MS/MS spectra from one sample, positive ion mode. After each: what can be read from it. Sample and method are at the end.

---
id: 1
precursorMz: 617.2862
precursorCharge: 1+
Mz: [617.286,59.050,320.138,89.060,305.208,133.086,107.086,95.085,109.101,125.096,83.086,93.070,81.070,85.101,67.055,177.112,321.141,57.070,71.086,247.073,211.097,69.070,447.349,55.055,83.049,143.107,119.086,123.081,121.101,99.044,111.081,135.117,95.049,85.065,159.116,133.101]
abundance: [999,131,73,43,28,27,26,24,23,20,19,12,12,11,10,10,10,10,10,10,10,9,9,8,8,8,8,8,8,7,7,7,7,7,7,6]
label: ["precursor","C3H7O+","C19H21NaO3+•",null,"C17H30NaO3+",null,"C8H11+","C7H11+","C8H13+","C8H13O+","C6H11+","C7H9+","C6H9+","C6H13+","C5H7+",null,null,"C4H9+","C5H11+","C15H12NaO2+","C11H15O4+","C5H9+",null,"C4H7+","C5H7O+","C8H15O2+","C9H11+","C8H11O+","C9H13+","C5H7O2+","C7H11O+","C10H15+","C6H7O+","C5H9O+","C12H15+","C10H13+"]
Call: Ion formula C38H42NaO6+; adduct and structure open. Another ion of the same compound would help confirm this. (p = 0.95). tR 238 s.

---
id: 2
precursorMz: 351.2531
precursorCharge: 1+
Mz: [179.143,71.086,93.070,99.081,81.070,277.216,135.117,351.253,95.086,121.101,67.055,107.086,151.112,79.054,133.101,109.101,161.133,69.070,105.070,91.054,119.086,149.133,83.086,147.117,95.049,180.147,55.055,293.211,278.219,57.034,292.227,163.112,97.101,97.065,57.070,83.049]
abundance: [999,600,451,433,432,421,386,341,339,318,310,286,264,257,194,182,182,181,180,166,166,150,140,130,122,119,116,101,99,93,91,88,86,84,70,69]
label: ["C12H19O+","C5H11+","C7H9+","C6H11O+","C6H9+","C18H29O2+","C10H15+","precursor","C7H11+","C9H13+","C5H7+","C8H11+","C10H15O+","C6H7+","C10H13+","C8H13+","C12H17+","C5H9+","C8H9+","C7H7+","C9H11+","C11H17+","C6H11+","C11H15+","C6H7O+",null,"C4H7+","C18H29O3+",null,"C3H5O+",null,"C11H15O+","C7H13+","C6H9O+","C4H9+","C5H7O+"]
Call: Ion formula C21H35O4+; adduct and structure open. (p = 1.00). tR 239 s.

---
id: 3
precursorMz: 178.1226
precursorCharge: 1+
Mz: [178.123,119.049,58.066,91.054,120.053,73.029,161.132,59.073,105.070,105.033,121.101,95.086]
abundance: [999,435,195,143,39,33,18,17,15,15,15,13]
label: ["precursor","C8H7O+","C3H8N+","C7H7+",null,null,null,null,null,null,null,null]
Call: Ion formula C11H16NO+; adduct and structure open. (p = 1.00). tR 242 s.
Possible structures for C11H16NO [M]+ (probability): (3-formylphenyl)methyl-trimethylazanium, C[N+](C)(C)Cc1cccc(C=O)c1 (34%); (2-formylphenyl)methyl-trimethylazanium, C[N+](C)(C)Cc1ccccc1C=O (27%); trimethyl(phenacyl)azanium, C[N+](C)(C)CC(=O)c1ccccc1 (16%); (4-formylphenyl)methyl-trimethylazanium, C[N+](C)(C)Cc1ccc(C=O)cc1 (4%); not listed (19%)

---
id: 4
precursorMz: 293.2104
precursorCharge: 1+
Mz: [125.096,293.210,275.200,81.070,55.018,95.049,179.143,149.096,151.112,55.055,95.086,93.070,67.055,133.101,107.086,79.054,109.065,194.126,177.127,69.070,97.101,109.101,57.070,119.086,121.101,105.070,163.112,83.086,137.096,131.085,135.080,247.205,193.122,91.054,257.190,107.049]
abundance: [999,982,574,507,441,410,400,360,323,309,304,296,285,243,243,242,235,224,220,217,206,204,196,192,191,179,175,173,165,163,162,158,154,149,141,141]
label: ["C8H13O+","precursor","C18H27O2+","C6H9+","C3H3O+","C6H7O+","C12H19O+","C10H13O+","C10H15O+","C4H7+","C7H11+","C7H9+","C5H7+","C10H13+","C8H11+","C6H7+","C7H9O+",null,"C12H17O+","C5H9+","C7H13+","C8H13+","C4H9+","C9H11+","C9H13+","C8H9+","C11H15O+","C6H11+","C9H13O+","C10H11+","C9H11O+","C17H27O+","C12H17O2+","C7H7+","C18H25O+","C7H7O+"]
Call: Ion formula C18H29O3+; adduct and structure open. (p = 1.00). tR 244 s.

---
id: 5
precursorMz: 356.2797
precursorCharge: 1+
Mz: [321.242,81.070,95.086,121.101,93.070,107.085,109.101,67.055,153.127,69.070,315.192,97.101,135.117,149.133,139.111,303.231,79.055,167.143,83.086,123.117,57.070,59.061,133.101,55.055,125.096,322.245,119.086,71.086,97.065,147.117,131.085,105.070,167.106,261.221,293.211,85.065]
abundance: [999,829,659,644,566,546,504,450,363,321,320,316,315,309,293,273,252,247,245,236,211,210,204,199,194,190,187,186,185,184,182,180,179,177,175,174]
label: ["C20H33O3+","C6H9+","C7H11+","C9H13+","C7H9+","C8H11+","C8H13+","C5H7+","C10H17O+","C5H9+",null,"C7H13+","C10H15+","C11H17+","C9H15O+","C20H31O2+","C6H7+","C11H19O+","C6H11+","C9H15+","C4H9+",null,"C10H13+","C4H7+","C8H13O+",null,"C9H11+","C5H11+","C6H9O+","C11H15+","C10H11+","C8H9+","C10H15O2+","C18H29O+","C18H29O3+","C5H9O+"]
Call: Likely formula C20H34O4 ([M+NH4]+, ion C20H38NO4+). (p = 0.94). tR 249 s.

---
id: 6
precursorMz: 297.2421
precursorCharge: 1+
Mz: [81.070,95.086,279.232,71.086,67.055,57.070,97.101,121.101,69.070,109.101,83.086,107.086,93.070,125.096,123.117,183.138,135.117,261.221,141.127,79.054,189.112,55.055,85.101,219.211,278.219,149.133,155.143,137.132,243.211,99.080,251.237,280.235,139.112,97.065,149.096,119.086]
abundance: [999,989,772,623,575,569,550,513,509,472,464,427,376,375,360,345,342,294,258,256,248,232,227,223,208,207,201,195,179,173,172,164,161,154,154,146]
label: ["C6H9+","C7H11+","C18H31O2+","C5H11+","C5H7+","C4H9+","C7H13+","C9H13+","C5H9+","C8H13+","C6H11+","C8H11+","C7H9+","C8H13O+","C9H15+","C11H19O2+","C10H15+","C18H29O+","C9H17O+","C6H7+",null,"C4H7+","C6H13+","C16H27+",null,"C11H17+","C10H19O+","C10H17+","C18H27+","C6H11O+","C17H31O+",null,"C9H15O+","C6H9O+","C10H13O+","C9H11+"]
Call: Ion formula C18H33O3+; adduct and structure open. (p = 1.00). tR 249 s.

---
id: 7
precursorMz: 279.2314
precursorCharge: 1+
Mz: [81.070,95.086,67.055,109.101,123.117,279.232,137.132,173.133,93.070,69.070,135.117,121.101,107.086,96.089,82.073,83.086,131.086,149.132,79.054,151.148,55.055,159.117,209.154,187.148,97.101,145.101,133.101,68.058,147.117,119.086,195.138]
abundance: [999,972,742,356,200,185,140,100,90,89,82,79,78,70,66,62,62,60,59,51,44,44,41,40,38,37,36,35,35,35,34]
label: ["C6H9+","C7H11+","C5H7+","C8H13+","C9H15+","precursor","C10H17+",null,"C7H9+","C5H9+","C10H15+","C9H13+","C8H11+",null,null,"C6H11+","C10H11+","C11H17+","C6H7+","C11H19+","C4H7+",null,"C13H21O2+",null,null,null,null,null,null,null,null]
Call: Ion formula C18H31O2+; adduct and structure open. (p = 1.00). tR 250 s.

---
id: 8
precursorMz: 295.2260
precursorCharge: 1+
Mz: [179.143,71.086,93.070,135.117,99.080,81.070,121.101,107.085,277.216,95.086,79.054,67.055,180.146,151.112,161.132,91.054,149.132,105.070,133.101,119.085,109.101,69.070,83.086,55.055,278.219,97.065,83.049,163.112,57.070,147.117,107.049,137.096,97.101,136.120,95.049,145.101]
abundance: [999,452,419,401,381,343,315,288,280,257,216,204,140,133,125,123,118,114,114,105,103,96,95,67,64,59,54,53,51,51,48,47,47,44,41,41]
label: ["C12H19O+","C5H11+","C7H9+","C10H15+","C6H11O+","C6H9+","C9H13+","C8H11+","C18H29O2+","C7H11+","C6H7+","C5H7+",null,"C10H15O+","C12H17+","C7H7+","C11H17+","C8H9+","C10H13+","C9H11+","C8H13+","C5H9+","C6H11+","C4H7+",null,"C6H9O+","C5H7O+","C11H15O+",null,"C11H15+","C7H7O+","C9H13O+","C7H13+",null,"C6H7O+","C11H13+"]
Call: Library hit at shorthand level: FA 18:3;O | C18H30O3 | [M+H]+. Only the carbons, unsaturation and extra oxygens of the chain are known. tR 254 s.

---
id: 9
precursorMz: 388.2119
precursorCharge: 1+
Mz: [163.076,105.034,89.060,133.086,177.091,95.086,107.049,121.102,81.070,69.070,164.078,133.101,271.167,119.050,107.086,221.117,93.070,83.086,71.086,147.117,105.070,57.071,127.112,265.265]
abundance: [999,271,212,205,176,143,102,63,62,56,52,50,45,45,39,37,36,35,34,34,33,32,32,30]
label: ["C10H11O2+","C7H5O+",null,null,"C11H13O2+","C7H11+","C7H7O+","C9H13+","C6H9+","C5H9+",null,"C10H13+",null,"C8H7O+",null,null,null,null,null,null,null,null,null,null]
Call: Likely formula C22H26O5 ([M+NH4]+, ion C22H30NO5+). (p = 0.94). tR 262 s.

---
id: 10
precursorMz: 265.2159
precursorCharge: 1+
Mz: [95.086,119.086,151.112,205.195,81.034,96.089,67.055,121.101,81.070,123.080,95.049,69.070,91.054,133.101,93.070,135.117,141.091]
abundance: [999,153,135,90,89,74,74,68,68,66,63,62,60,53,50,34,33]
label: ["C7H11+","C9H11+","C10H15O+","C15H25+","C5H5O+",null,"C5H7+","C9H13+","C6H9+","C8H11O+","C6H7O+","C5H9+","C7H7+","C10H13+","C7H9+",null,null]
Call: Ion formula C17H29O2+; adduct and structure open. Another ion of the same compound would help confirm this. (p = 0.93). tR 263 s.

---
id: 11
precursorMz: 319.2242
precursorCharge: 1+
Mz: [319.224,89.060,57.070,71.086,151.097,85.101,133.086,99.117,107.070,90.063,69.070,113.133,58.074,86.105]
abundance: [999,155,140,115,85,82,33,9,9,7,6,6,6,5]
label: ["precursor",null,"C4H9+","C5H11+",null,"C6H13+",null,"C7H15+","C4H11O3+",null,null,null,null,null]
Call: Ion formula C18H32NaO3+; adduct and structure open. Another ion of the same compound would help confirm this. (p = 0.94). tR 267 s.

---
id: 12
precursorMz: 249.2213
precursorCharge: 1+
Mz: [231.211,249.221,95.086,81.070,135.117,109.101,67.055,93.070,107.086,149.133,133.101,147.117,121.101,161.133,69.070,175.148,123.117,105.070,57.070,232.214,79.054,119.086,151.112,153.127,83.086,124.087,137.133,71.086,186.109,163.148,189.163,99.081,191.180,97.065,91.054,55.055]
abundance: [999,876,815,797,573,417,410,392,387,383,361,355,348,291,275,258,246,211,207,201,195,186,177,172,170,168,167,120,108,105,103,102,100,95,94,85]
label: ["C17H27+","precursor","C7H11+","C6H9+","C10H15+","C8H13+","C5H7+","C7H9+","C8H11+","C11H17+","C10H13+","C11H15+","C9H13+","C12H17+","C5H9+","C13H19+","C9H15+","C8H9+","C4H9+",null,"C6H7+","C9H11+","C10H15O+","C10H17O+","C6H11+",null,"C10H17+","C5H11+",null,"C12H19+","C14H21+","C6H11O+","C14H23+","C6H9O+","C7H7+","C4H7+"]
Call: Ion formula C17H29O+; adduct and structure open. (p = 1.00). tR 272 s.

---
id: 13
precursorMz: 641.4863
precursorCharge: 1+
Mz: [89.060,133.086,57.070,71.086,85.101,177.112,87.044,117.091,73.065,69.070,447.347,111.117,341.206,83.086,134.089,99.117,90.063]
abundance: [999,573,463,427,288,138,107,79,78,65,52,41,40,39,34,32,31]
label: ["C4H9O2+","C6H13O3+","C4H9+","C5H11+","C6H13+","C8H17O4+","C4H7O2+","C6H13O2+","C4H9O+","C5H9+",null,"C8H15+",null,null,null,null,null]
Call: Likely formula C33H68O11 ([M+H]+, ion C33H69O11+). Likely class: Organooxygen compounds. (p = 0.99). tR 274 s.
Possible structures for C33H68O11 [M+H]+ (probability): C13-Alcohol-10-ethoxylate, CCCCCCCCCCCCCOCCOCCOCCOCCOCCOCCOCCOCCOCCOCCO (30%); CC(C)CCCCCCCCCCOCCOCCOCCOCCOCCOCCOCCOCCOCCOCCO (7%); not listed (63%)

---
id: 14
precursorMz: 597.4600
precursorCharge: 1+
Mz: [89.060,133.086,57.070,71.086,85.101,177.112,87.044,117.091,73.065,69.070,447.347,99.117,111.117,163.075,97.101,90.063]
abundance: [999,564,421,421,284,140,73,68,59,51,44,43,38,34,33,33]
label: ["C4H9O2+","C6H13O3+","C4H9+","C5H11+","C6H13+","C8H17O4+","C4H7O2+","C6H13O2+","C4H9O+","C5H9+",null,"C7H15+",null,null,null,null]
Call: Likely formula C31H64O10 ([M+H]+, ion C31H65O10+). Likely class: Organooxygen compounds. (p = 0.99). tR 275 s.
Possible structures for C31H64O10 [M+H]+ (probability): CCCCCCCCCCCCCOCCOCCOCCOCCOCCOCCOCCOCCOCCO (29%); CC(C)CCCCCCCCCCOCCOCCOCCOCCOCCOCCOCCOCCOCCO (6%); CCCCCCCCCCC(C)COCCOCCOCCOCCOCCOCCOCCOCCOCCO (3%); not listed (62%)

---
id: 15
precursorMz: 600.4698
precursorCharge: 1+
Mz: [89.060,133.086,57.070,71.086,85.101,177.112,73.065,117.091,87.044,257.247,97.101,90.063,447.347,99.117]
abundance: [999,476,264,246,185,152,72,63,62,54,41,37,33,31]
label: ["C4H9O2+","C6H13O3+","C4H9+","C5H11+","C6H13+","C8H17O4+","C4H9O+","C6H13O2+","C4H7O2+","C16H33O2+","C7H13+",null,null,"C7H15+"]
Call: Level 2: Polidocanol | C30H62O10 | [M+NH4]+ | CCCCCCCCCCCCOCCOCCOCCOCCOCCOCCOCCOCCOCCO Branching and double-bond position are not determined by this spectrum. tR 276 s.

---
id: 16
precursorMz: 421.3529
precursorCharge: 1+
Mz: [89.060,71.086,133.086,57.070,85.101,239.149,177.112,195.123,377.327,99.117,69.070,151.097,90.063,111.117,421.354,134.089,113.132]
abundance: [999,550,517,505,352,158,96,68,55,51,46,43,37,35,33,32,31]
label: [null,"C5H11+",null,"C4H9+","C6H13+","C10H23O6+",null,"C8H19O5+",null,"C7H15+","C5H9+","C6H15O4+",null,"C8H15+","precursor",null,"C8H17+"]
Call: Level 3: related to the [M+H]+ ion of Laureth-5, CCCCCCCCCCCCOCCOCCOCCOCCOCCO, with +CH2 (+14.0157 Da). Formula C23H48O6, [M+H]+. Suggests one more CH2 (methylated form or homolog). The scaffold is a hypothesis. tR 279 s.

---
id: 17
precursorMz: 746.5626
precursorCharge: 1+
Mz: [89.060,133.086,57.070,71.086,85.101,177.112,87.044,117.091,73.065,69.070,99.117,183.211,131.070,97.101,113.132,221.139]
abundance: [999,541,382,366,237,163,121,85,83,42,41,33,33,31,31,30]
label: ["C4H9O2+","C6H13O3+","C4H9+","C5H11+","C6H13+","C8H17O4+","C4H7O2+","C6H13O2+","C4H9O+","C5H9+","C7H15+",null,null,null,null,null]
Call: Likely formula C37H76O13 ([M+NH4]+, ion C37H80NO13+). Likely class: Organooxygen compounds. (p = 0.98). tR 280 s.
Possible structures for C37H76O13 [M+NH4]+ (probability): CCCCCCCCCCCCCOCCOCCOCCOCCOCCOCCOCCOCCOCCOCCOCCOCCO (30%); CC(C)CCCCCCCCCCOCCOCCOCCOCCOCCOCCOCCOCCOCCOCCOCCOCCO (6%); not listed (64%)

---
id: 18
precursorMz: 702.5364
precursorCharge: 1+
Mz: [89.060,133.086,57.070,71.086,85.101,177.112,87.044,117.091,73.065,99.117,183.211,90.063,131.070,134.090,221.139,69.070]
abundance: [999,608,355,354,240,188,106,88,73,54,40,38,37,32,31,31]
label: ["C4H9O2+","C6H13O3+","C4H9+","C5H11+","C6H13+","C8H17O4+","C4H7O2+","C6H13O2+","C4H9O+","C7H15+",null,null,null,null,null,null]
Call: Likely formula C35H72O12 ([M+NH4]+, ion C35H76NO12+). (p = 0.96). tR 281 s.
Possible structures for C35H72O12 [M+NH4]+ (probability): CCCCCCCCCCCCCOCCOCCOCCOCCOCCOCCOCCOCCOCCOCCOCCO (30%); CC(C)CCCCCCCCCCOCCOCCOCCOCCOCCOCCOCCOCCOCCOCCOCCO (8%); not listed (62%)

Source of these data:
Organism or sample type: Homo sapiens
Mass spectrometer: Q Exactive
Study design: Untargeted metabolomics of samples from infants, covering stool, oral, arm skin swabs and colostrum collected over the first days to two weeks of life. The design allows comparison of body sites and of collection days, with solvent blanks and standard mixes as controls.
Run details: extract: ethanol-water (9:1); time: day 6; method: C18 reverse phase, positive ESI, Q Exactive; material: feces
